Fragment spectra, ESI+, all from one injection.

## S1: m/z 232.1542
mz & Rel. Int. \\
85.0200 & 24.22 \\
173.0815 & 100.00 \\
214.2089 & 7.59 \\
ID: The ion is C11H22NO4+. RT 208 s.

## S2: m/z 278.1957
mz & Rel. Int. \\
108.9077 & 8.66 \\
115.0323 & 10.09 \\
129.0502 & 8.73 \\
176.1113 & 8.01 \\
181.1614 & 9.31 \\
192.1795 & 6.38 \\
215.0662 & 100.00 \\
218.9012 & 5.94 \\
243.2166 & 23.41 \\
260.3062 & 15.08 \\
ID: Not annotated. RT 249 s.

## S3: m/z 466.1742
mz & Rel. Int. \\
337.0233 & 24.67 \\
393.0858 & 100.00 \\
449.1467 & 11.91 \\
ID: Ion C24H30NNaO5P+; neutral C24H30NO5P, RDBE 11; structure open. RT 392 s.

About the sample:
Organism or sample type: Homo sapiens
MS platform: LTQ Orbitrap Velos
Preparation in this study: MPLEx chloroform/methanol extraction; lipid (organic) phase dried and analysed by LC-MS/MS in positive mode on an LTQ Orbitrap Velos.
Sample: treatment: mock infection; material: Calu-3 2B4 cells; method: lipidomics, positive mode; time: 3 hours
Dataset: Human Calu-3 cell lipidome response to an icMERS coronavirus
